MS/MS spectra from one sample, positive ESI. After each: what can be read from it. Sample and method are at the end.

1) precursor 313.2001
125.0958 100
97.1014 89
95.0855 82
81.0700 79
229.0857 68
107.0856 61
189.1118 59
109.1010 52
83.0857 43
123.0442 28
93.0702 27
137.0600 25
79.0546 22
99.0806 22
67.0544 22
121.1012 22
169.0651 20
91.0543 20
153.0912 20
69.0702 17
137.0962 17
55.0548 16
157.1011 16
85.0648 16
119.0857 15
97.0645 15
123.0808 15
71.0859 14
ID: Ion formula C17H29O5+; adduct and structure open. Another ion of the same compound would help confirm this. It comes off at 302 s.

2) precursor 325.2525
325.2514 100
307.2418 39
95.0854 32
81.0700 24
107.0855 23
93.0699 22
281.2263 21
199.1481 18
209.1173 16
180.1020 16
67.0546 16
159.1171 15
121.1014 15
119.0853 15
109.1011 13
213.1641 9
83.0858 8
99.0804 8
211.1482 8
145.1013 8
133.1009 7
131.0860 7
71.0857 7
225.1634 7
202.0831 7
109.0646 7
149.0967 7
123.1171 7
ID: Fragment formulas: 307.2418 C23H31+, 95.0854 C7H11+, 81.0700 C6H9+. Best ion formula, uncertain: C23H33O+. It comes off at 306 s.

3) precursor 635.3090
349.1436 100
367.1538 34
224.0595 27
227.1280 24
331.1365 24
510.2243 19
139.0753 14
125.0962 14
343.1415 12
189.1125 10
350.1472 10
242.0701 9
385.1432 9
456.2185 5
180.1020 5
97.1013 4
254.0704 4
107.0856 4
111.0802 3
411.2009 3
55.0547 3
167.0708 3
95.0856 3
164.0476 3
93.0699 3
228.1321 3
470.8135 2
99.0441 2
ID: Unknown. It comes off at 308 s.

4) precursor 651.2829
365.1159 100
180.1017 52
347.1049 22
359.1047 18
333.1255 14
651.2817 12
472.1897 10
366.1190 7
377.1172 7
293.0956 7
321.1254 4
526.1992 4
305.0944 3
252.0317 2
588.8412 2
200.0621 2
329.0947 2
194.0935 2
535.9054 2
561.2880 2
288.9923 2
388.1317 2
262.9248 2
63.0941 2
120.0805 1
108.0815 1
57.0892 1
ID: Unknown. It comes off at 309 s.

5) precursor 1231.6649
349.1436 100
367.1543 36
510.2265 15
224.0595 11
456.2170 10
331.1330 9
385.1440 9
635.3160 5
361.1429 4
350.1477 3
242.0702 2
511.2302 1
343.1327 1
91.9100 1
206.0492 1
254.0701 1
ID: Unknown. It comes off at 310 s.

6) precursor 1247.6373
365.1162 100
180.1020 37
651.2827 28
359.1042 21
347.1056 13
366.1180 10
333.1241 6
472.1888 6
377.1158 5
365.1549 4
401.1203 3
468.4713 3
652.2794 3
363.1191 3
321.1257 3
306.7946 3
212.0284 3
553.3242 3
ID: Unknown. It comes off at 310 s.

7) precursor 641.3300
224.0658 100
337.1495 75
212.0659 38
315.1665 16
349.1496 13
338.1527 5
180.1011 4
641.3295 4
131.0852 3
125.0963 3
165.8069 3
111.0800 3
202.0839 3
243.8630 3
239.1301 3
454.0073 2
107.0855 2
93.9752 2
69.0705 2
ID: No annotation. It comes off at 310 s.

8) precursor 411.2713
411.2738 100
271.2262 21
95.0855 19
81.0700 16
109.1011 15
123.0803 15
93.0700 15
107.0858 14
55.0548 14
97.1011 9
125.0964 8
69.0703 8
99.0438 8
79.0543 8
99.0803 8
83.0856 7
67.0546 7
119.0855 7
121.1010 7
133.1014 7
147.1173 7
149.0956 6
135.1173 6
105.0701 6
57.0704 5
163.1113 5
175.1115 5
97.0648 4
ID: The ion is best explained as C23H39O6+. It comes off at 311 s.

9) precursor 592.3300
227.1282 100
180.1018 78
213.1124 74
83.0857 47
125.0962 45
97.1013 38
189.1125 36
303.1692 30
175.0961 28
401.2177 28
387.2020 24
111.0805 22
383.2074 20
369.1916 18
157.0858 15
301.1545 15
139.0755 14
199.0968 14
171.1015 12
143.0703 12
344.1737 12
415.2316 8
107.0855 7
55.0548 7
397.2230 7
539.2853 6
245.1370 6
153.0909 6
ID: Ion formula C28H50NO12+; adduct and structure open. Class: Glycerolipids. It comes off at 312 s.

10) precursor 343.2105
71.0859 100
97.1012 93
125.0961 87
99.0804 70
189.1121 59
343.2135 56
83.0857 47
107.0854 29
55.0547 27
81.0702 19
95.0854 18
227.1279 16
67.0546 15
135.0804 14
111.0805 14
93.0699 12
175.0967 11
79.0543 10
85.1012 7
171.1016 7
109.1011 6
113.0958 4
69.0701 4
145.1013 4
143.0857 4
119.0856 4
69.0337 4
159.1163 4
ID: Ion formula C18H31O6+; adduct and structure open. Another ion of the same compound would help confirm this. It comes off at 313 s.

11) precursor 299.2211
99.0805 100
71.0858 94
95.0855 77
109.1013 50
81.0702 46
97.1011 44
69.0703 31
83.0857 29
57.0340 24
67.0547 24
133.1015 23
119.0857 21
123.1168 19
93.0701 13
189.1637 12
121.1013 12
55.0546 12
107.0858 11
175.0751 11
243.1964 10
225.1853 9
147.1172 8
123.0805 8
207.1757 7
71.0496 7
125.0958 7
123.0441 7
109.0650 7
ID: Main product ions: 99.0805 C6H11O+, 71.0858 C5H11+. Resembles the [M+H-H2O]+ spectrum of MG 12:0 (m/z 257.2111); the precursor differs by +C2H2O. That gives C17H31O4+. The formula is firmer than the structure. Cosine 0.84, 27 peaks. It comes off at 317 s.

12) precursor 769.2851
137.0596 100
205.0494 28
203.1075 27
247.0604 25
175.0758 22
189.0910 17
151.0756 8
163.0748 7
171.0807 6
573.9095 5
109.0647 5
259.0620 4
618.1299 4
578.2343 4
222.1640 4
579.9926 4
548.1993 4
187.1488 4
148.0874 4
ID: Unassigned. It comes off at 317 s.

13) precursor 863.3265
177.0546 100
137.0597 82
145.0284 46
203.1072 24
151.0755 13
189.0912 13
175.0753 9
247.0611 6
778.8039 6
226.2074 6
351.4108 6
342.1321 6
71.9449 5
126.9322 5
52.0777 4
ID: Not annotated. It comes off at 318 s.

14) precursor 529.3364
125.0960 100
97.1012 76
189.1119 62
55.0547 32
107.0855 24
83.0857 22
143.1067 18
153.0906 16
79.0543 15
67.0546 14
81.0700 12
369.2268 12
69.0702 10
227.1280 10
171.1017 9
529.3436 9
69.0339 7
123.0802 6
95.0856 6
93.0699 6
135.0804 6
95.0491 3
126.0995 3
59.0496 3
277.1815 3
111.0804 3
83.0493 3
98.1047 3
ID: Best ion formula, uncertain: C28H49O9+. Another ion of the same compound would help confirm this. It comes off at 321 s.

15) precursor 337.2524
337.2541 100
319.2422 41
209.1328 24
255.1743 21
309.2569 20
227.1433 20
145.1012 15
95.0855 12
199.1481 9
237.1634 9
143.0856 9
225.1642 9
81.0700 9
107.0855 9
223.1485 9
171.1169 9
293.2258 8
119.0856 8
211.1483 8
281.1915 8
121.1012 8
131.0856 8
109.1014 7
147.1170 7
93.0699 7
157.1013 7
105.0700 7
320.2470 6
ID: Ion formula C24H33O+; adduct and structure open. Possibly formed in the source. It comes off at 324 s.

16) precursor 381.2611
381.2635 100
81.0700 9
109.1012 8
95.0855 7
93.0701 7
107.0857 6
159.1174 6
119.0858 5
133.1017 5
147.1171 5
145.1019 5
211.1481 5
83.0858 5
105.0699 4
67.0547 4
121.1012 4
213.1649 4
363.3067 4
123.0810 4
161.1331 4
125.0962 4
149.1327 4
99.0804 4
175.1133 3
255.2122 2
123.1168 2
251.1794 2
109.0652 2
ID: Fragment formulas: 159.1174 C12H15+, 109.1012 C8H13+, 107.0857 C8H11+, 95.0855 C7H11+, 93.0701 C7H9+, 81.0700 C6H9+. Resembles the [M+H]+ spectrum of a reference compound (CC1CCC2(CO)C(C(=O)O)=CCCC2C1(C)CCC(CO)CCO, m/z 355.2479); the precursor differs by +C2H2. That gives C22H36O5 ([M+H]+). The link is tentative. It comes off at 325 s.

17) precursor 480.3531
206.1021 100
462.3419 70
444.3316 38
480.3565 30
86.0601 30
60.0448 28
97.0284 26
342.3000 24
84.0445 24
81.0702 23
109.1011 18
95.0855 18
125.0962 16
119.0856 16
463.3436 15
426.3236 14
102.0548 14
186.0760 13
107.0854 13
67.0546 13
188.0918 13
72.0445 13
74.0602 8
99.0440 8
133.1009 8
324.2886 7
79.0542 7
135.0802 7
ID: Ion formula C24H50NO8+; adduct and structure open. It comes off at 325 s.

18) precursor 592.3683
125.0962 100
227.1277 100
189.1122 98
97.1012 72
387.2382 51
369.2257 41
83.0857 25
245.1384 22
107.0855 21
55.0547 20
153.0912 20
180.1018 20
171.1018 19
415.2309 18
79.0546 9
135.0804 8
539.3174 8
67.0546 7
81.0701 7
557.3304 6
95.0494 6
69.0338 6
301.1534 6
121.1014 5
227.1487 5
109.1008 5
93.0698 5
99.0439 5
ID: Peaks explained: 227.1277 C12H19O4+, 189.1122 C9H17O4+, 125.0962 C8H13O+. Likely formula C29H50O11 ([M+NH4]+, ion C29H54NO11+). It comes off at 328 s.

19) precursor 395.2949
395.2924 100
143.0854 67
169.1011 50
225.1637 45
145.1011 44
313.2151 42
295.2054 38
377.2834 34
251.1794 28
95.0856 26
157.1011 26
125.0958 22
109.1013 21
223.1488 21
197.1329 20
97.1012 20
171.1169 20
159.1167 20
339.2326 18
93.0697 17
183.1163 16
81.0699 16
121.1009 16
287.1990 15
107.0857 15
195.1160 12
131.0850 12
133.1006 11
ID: Ion formula C27H39O2+; adduct and structure open. It comes off at 329 s.

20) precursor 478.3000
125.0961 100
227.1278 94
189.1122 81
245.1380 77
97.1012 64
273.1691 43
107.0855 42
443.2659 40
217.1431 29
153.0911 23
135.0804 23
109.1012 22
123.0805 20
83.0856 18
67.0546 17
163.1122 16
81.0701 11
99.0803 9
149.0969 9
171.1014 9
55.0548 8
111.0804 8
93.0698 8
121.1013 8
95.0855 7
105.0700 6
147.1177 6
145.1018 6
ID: Main product ions: 245.1380 C12H21O5+, 227.1278 C12H19O4+, 189.1122 C9H17O4+, 125.0961 C8H13O+. Likely formula C23H40O9 ([M+NH4]+, ion C23H44NO9+). Class: Glycerolipids. It comes off at 330 s.
Candidates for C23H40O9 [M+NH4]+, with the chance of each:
  8% CCOC(=O)CCCCCCCC(=O)OCC(O)COC(=O)CCCCCCCC(=O)O (in silico)
  6% CCOC(=O)CCCCCCCC(=O)OCC(CO)OC(=O)CCCCCCCC(=O)O (in silico)
  3% CCOC(=O)CCCCCCCC(=O)OC(CO)COC(=O)CCCCCCCC(=O)O (in silico)
  83% none of these

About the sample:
Organism: Homo sapiens
Mass spectrometer: Q Exactive
Sample metadata: time: visit 1; treatment: sleep restriction/sleep loss; material: stool; extract: ethanol-water (9:1); method: C18 reverse phase, positive mode, Q Exactive
Study: ONR Primary - Stool
Accession: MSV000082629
